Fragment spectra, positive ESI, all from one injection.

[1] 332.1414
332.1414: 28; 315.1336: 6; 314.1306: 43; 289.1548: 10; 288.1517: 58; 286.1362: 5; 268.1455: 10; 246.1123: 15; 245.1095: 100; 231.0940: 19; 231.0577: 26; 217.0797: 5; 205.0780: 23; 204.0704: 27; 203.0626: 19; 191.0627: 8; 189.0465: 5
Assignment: C17H19FN3O3+; most likely C17H18FN3O3 as [M+H]+. No structure assigned. Estimated probability 1.00. RT 207 s.
Assigned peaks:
- 189.0465 C10H6FN2O+ (C7H13NO2 lost)
- 191.0627 C10H8FN2O+ (C7H11NO2 lost)
- 217.0797 C12H10FN2O+ (C5H9NO2 lost)
- 231.0577 C12H8FN2O2+ (C5H11NO lost)
- 268.1455 C16H18N3O+ (CHFO2 lost)
- 286.1362 C16H17FN3O+ (CH2O2 lost)
- 288.1517 C16H19FN3O+ (CO2 lost)
- 314.1306 C17H17FN3O2+ (H2O lost)
- 332.1414 C17H19FN3O3+ (precursor)

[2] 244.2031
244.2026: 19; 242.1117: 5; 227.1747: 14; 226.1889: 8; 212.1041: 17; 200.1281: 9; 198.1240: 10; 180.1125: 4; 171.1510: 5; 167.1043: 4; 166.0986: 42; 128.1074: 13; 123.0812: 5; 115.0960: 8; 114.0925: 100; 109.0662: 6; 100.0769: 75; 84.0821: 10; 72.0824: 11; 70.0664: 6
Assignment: Ion formula C12H26N3O2+; adduct and structure open. Estimated probability 0.99. RT 24 s.
Assigned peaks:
- 70.0664 C4H8N+ (C8H18N2O2 lost)
- 72.0824 C4H10N+ (C8H16N2O2 lost)
- 84.0821 C5H10N+ (C7H16N2O2 lost)
- 100.0769 C5H10NO+ (C7H16N2O lost)
- 109.0662 C7H9O+ (C5H17N3O lost)
- 114.0925 C6H12NO+ (C6H14N2O lost)
- 128.1074 C7H14NO+ (C5H12N2O lost)
- 171.1510 C9H19N2O+ (C3H7NO lost)
- 244.2026 C12H26N3O2+ (precursor)

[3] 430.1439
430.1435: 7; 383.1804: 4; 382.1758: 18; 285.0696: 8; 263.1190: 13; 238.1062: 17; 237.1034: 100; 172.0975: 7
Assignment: C21H24N3O5S+; most likely C21H23N3O5S as [M+H]+. No structure assigned. Class: Benzothiazepines. Estimated probability 0.97. RT 203 s.
Candidates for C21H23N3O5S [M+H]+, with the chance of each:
- O=C(O)COCCN1CCN(C2=Nc3ccc(O)cc3S(=O)c3ccccc32)CC1 (in silico): 0.20
- not listed: 0.80
Assigned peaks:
- 172.0975 C8H14NO3+
- 237.1034 C15H13N2O+ (C6H11NO4S lost)
- 263.1190 C17H15N2O+ (C4H9NO4S lost)
- 430.1435 C21H24N3O5S+ (precursor)

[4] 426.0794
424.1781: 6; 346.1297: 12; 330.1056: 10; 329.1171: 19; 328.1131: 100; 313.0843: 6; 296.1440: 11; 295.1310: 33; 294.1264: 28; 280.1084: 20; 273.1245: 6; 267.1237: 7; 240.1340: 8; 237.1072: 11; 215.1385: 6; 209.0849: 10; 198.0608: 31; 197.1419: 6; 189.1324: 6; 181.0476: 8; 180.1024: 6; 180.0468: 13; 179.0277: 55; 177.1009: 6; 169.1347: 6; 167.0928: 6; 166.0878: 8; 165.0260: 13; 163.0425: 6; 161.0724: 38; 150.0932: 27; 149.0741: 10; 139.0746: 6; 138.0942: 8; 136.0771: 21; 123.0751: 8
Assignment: C17H20N3O6S2+; most likely C17H19N3O6S2 as [M+H]+. No structure assigned. Class: Benzimidazoles. Estimated probability 0.91. RT 225 s.
Assigned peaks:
- 136.0771 C8H10NO+
- 150.0932 C9H12NO+
- 161.0724 C9H9N2O+
- 165.0260 C8H7NOS+•
- 166.0878 C9H12NO2+
- 180.1024 C10H14NO2+
- 198.0608 C9H12NO2S+
- 237.1072 C12H17N2OS+ (C5H3NO5S lost)
- 273.1245 C15H17N2O3+ (C2H3NO3S2 lost)
- 295.1310 C14H19N2O5+ (C3HNOS2 lost)
- 313.0843 C16H13N2O5+ (CH7NOS2 lost)
- 328.1131 C17H18N3O2S+ (H2O4S lost)

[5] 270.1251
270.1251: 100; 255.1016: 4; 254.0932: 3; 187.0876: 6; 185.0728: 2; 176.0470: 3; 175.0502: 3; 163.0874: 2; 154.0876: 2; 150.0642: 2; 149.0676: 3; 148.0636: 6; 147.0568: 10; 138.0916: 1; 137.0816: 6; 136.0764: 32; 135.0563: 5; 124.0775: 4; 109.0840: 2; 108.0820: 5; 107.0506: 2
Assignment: C15H16N3O2+; most likely C15H15N3O2 as [M+H]+. No structure assigned. Class: Benzimidazoles. Estimated probability 0.96. RT 205 s.
Candidates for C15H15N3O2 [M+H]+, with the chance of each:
- Cc1c[nH]c(Cc2nc3ccc(O)cc3[nH]2)c(C)c1=O (in silico): 0.19
- not listed: 0.81
Assigned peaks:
- 107.0506 C7H7O+ (C8H9N3O lost)
- 108.0820 C7H10N+ (C8H6N2O2 lost)
- 124.0775 C7H10NO+ (C8H6N2O lost)
- 135.0563 C7H7N2O+ (C8H9NO lost)
- 136.0764 C8H10NO+ (C7H6N2O lost)
- 138.0916 C8H12NO+ (C7H4N2O lost)
- 147.0568 C8H7N2O+ (C7H9NO lost)
- 148.0636 C8H8N2O+•
- 154.0876 C8H12NO2+ (C7H4N2 lost)
- 163.0874 C9H11N2O+ (C6H5NO lost)
- 176.0470 C8H6N3O2+ (C7H10 lost)
- 185.0728 C11H9N2O+ (C4H7NO lost)
- 187.0876 C11H11N2O+ (C4H5NO lost)
- 254.0932 C14H12N3O2+ (CH4 lost)
- 255.1016 C14H13N3O2+•
- 270.1251 C15H16N3O2+ (precursor)

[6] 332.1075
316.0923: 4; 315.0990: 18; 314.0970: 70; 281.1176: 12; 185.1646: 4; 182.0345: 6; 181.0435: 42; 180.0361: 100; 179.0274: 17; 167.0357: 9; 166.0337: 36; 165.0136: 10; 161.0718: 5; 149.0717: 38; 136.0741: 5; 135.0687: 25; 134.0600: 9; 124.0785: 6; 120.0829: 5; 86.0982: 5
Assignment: C16H18N3O3S+; most likely C16H17N3O3S as [M+H]+. No structure assigned. Class: Benzimidazoles. Estimated probability 0.96. RT 196 s.
Candidates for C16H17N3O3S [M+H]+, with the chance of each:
- COc1ccc2nc(SCc3[nH]cc(C)c(=O)c3CO)[nH]c2c1 (in silico): 0.16
- COc1ccc2nc(S(=O)Cc3[nH]cc(C)c(=O)c3C)[nH]c2c1: 0.05
- not listed: 0.79
Assigned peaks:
- 135.0687 C8H9NO+•
- 149.0717 C8H9N2O+ (C8H9NO2S lost)
- 161.0718 C9H9N2O+ (C7H9NO2S lost)
- 165.0136 C7H5N2OS+ (C9H13NO2 lost)
- 166.0337 C8H8NOS+ (C8H10N2O2 lost)
- 180.0361 C8H8N2OS+•
- 181.0435 C8H9N2OS+ (C8H9NO2 lost)
- 281.1176 C16H15N3O2+•
- 314.0970 C16H16N3O2S+ (H2O lost)

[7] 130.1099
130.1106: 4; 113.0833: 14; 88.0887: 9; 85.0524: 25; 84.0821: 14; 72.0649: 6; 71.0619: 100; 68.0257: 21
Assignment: Ion formula C4H12N5+; adduct and structure open. Class: Organonitrogen compounds. Estimated probability 0.92. RT 15 s.
Assigned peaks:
- 71.0619 C3H7N2+ (CH5N3 lost)
- 113.0833 C4H9N4+ (NH3 lost)
- 130.1106 C4H12N5+ (precursor)

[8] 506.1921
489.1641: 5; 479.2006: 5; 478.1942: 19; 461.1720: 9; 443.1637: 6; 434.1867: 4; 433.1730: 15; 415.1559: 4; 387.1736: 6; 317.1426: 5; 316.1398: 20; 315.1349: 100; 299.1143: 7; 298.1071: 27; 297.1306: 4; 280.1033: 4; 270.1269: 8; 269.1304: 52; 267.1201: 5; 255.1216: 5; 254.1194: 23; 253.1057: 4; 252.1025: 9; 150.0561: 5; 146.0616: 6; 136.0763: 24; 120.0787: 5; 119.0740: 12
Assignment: C27H28N3O7+; most likely C27H27N3O7 as [M+H]+. No structure assigned. Class: Carboxylic acids and derivatives. Estimated probability 0.97. RT 192 s.
Candidates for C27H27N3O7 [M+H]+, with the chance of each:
- NC1Cc2ccc(O)c(c2)Oc2ccc(cc2)CC(C(=O)O)NC(=O)C(Cc2ccc(O)cc2)NC1=O (in silico): 0.14
- NC1Cc2ccc(cc2)Oc2cc(ccc2O)CC(C(=O)O)N=C(O)C(Cc2ccc(O)cc2)N=C1O (in silico): 0.03
- not listed: 0.83
Assigned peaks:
- 119.0740 C8H9N+•
- 136.0763 C8H10NO+
- 146.0616 C9H8NO+
- 150.0561 C8H8NO2+
- 252.1025 C16H14NO2+
- 254.1194 C16H16NO2+
- 269.1304 C16H17N2O2+
- 270.1269 C15H16N3O2+
- 297.1306 C22H17O+
- 298.1071 C12H16N3O6+
- 299.1143 C14H19O7+
- 315.1349 C17H19N2O4+ (C10H9NO3 lost)
- 387.1736 C24H23N2O3+ (C3H5NO4 lost)
- 443.1637 C26H23N2O5+ (CH5NO2 lost)
- 461.1720 C26H25N2O6+ (CH3NO lost)

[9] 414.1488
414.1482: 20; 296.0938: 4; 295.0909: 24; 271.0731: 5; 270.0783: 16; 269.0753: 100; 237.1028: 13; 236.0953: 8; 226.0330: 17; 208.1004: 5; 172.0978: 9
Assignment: C21H24N3O4S+; most likely C21H23N3O4S as [M+H]+. No structure assigned. Class: Benzothiazepines. Estimated probability 0.98. RT 187 s.
Candidates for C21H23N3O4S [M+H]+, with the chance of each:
- O=C(O)COCCN1CCN(C2=Nc3ccc(O)cc3Sc3ccccc32)CC1 (in silico): 0.17
- not listed: 0.83
Assigned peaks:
- 172.0978 C8H14NO3+
- 226.0330 C13H8NOS+ (C8H16N2O3 lost)
- 237.1028 C15H13N2O+ (C6H11NO3S lost)
- 269.0753 C15H13N2OS+ (C6H11NO3 lost)
- 271.0731 C14H11N2O4+ (C7H13NS lost)
- 414.1482 C21H24N3O4S+ (precursor)

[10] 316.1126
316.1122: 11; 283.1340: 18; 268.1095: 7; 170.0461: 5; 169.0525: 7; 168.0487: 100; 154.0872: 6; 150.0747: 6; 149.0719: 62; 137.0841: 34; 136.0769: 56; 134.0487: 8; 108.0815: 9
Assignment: [M+H]+ of Omeprazole 4-desmethylthioether (C16H17N3O2S); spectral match. COc1ccc2[nH]c(SCc3[nH]cc(C)c(=O)c3C)nc2c1. Compound class: Benzimidazoles. RT 221 s.
Assigned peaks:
- 108.0815 C7H10N+
- 136.0769 C8H10NO+ (piece *Cc1[nH]cc(C)c(=O)c1C)
- 137.0841 C8H11NO+•
- 149.0719 C8H9N2O+ (piece *c1nc2cc(OC)ccc2[nH]1)
- 168.0487 C8H10NOS+ (piece *SCc1[nH]cc(C)c(=O)c1C)
- 268.1095 C15H14N3O2+ (CH4S lost)
- 283.1340 C16H17N3O2+•
- 316.1122 C16H18N3O2S+ (precursor)

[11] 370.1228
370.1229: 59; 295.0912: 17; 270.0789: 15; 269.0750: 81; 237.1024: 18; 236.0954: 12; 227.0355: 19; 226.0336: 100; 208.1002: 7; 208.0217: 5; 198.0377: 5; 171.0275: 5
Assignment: C19H20N3O3S+; most likely C19H19N3O3S as [M+H]+. No structure assigned. Class: Benzothiazepines. Estimated probability 0.97. RT 174 s.
Candidates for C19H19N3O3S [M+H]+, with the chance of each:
- O=C(O)CN1CCN(C2=Nc3ccc(O)cc3Sc3ccccc32)CC1 (in silico): 0.20
- not listed: 0.80
Assigned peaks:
- 171.0275 C11H7S+ (C8H13N3O3 lost)
- 198.0377 C12H8NS+ (C7H12N2O3 lost)
- 226.0336 C13H8NOS+ (C6H12N2O2 lost)
- 236.0954 C15H12N2O+•
- 295.0912 C17H15N2OS+ (C2H5NO2 lost)
- 370.1229 C19H20N3O3S+ (precursor)

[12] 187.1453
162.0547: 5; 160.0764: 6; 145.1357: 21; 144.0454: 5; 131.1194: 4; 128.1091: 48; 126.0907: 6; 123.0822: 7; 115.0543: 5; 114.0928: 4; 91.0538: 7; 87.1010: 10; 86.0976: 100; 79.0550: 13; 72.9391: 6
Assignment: C9H19N2O2+; most likely C9H18N2O2 as [M+H]+. No structure assigned. Class: Carboxylic acids and derivatives. Estimated probability 0.94. RT 48 s.
Candidates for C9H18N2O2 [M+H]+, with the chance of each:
- N-(5-acetamidopentyl)acetamide, CC(=O)NCCCCCNC(C)=O: 0.30
- not listed: 0.70
Assigned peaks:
- 79.0550 C6H7+ (C3H12N2O2 lost)
- 86.0976 C5H12N+ (C4H7NO2 lost)
- 114.0928 C6H12NO+ (C3H7NO lost)
- 128.1091 C7H14NO+ (C2H5NO lost)
- 131.1194 C6H15N2O+ (C3H4O lost)
- 145.1357 C7H17N2O+ (C2H2O lost)

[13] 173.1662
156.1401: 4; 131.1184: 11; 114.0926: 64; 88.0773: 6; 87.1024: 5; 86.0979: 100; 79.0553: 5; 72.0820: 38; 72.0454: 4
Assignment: C9H21N2O+; most likely C9H20N2O as [M+H]+. No structure assigned. Class: Carboximidic acids and derivatives. Estimated probability 0.96. RT 27 s.
Candidates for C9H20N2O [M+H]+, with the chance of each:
- N-(5-aminopentyl)butanamide, CCCC(=O)NCCCCCN (in silico): 0.10
- N-(5-aminopentyl)-2-methylpropanamide, CC(C)C(=O)NCCCCCN: 0.09
- not listed: 0.81
Assigned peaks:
- 72.0454 C3H6NO+ (C6H15N lost)
- 72.0820 C4H10N+ (C5H11NO lost)
- 79.0553 C6H7+ (C3H14N2O lost)
- 86.0979 C5H12N+ (C4H9NO lost)
- 88.0773 C4H10NO+ (C5H11N lost)
- 114.0926 C6H12NO+ (C3H9N lost)
- 131.1184 C6H15N2O+ (C3H6 lost)
- 156.1401 C9H18NO+ (NH3 lost)

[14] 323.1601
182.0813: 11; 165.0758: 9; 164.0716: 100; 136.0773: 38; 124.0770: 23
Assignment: Ion formula C16H23N2O5+; adduct and structure open. Estimated probability 0.98. RT 222 s.
Assigned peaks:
- 124.0770 C7H10NO+ (C9H13NO4 lost)
- 136.0773 C8H10NO+ (C8H13NO4 lost)
- 164.0716 C9H10NO2+ (C7H13NO3 lost)

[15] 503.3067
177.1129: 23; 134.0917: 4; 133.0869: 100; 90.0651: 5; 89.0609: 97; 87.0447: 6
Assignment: C22H46O12, seen as [M+H]+. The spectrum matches undecaethylene glycol, C(CO)OCCOCCOCCOCCOCCOCCOCCOCCOCCOCCO (MSI level 2). RT 223 s.
Assigned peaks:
- 87.0447 C4H7O2+
- 89.0609 C4H9O2+ (piece *CCOCCO)
- 133.0869 C6H13O3+ (piece *CCOCCOCCO)
- 177.1129 C8H17O4+ (piece *CCOCCOCCOCCO)

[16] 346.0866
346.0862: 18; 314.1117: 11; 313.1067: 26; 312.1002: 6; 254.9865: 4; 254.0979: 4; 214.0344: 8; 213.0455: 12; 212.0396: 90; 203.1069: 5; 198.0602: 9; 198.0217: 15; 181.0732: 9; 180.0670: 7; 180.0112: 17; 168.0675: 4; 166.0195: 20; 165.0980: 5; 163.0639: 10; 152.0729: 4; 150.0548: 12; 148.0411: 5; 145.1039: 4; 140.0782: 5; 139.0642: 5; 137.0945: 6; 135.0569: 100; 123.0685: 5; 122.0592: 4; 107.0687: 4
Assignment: C16H16N3O4S+; most likely C16H15N3O4S as [M+H]+. No structure assigned. Class: Benzimidazoles. Estimated probability 0.97. RT 164 s.
Candidates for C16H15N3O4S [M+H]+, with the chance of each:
- COc1c(C(=O)O)cnc(CSc2nc3ccc(O)cc3[nH]2)c1C (in silico): 0.19
- not listed: 0.81
Assigned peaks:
- 135.0569 C7H7N2O+
- 148.0411 C8H6NO2+ (C8H10N2O2S lost)
- 152.0729 C8H10NO2+ (C8H6N2O2S lost)
- 168.0675 C8H10NO3+ (C8H6N2OS lost)
- 180.0670 C9H10NO3+ (C7H6N2OS lost)
- 198.0602 C9H12NO2S+ (C7H4N2O2 lost)
- 212.0396 C9H10NO3S+ (C7H6N2O lost)
- 214.0344 C12H8NOS+ (C4H8N2O3 lost)
- 312.1002 C16H14N3O4+ (H2S lost)
- 313.1067 C16H15N3O4+•
- 346.0862 C16H16N3O4S+ (precursor)

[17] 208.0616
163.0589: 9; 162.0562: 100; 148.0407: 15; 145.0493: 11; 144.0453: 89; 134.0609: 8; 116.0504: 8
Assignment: C10H10NO4+; most likely C10H9NO4 as [M+H]+. No structure assigned. Class: Indoles and derivatives. Estimated probability 0.99. RT 45 s.
Candidates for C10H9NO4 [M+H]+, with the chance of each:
- 2-(7-hydroxy-2-oxo-1,3-dihydroindol-3-yl)acetic acid, O=C(O)CC1C(=O)Nc2c(O)cccc21: 0.14
- 2-(6-hydroxy-2-oxo-1,3-dihydroindol-3-yl)acetic acid, O=C(O)CC1C(=O)Nc2cc(O)ccc21: 0.05
- 2-(5-hydroxy-2-oxo-1,3-dihydroindol-3-yl)acetic acid, O=C(O)CC1C(=O)Nc2ccc(O)cc21 (in silico): 0.03
- not listed: 0.78
Assigned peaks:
- 116.0504 C8H6N+ (C2H4O4 lost)
- 134.0609 C8H8NO+ (C2H2O3 lost)
- 144.0453 C9H6NO+ (CH2O2 + H2O lost)
- 148.0407 C8H6NO2+ (C2H4O2 lost)
- 162.0562 C9H8NO2+ (CH2O2 lost)

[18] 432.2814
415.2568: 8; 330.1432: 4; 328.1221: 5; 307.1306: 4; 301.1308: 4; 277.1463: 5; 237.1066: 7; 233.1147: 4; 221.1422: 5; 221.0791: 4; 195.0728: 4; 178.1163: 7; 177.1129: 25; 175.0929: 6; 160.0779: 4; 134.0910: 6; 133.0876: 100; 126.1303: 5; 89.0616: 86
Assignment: Ion formula C18H42NO10+; adduct and structure open. This ion alone may not settle the call. Estimated probability 0.95. RT 210 s.
Assigned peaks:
- 133.0876 C6H13O3+
- 160.0779 C10H10NO+
- 177.1129 C8H17O4+
- 415.2568 C18H39O10+ (NH3 lost)

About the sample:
Source given for the study: Homo sapiens
Acquired on: maXis
Preparation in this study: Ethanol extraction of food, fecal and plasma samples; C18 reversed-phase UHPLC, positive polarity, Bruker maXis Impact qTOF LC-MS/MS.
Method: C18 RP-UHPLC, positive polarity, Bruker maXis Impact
Extract: ethanol
Title: CIAO C18-LC-MS/MS Positive Polarity
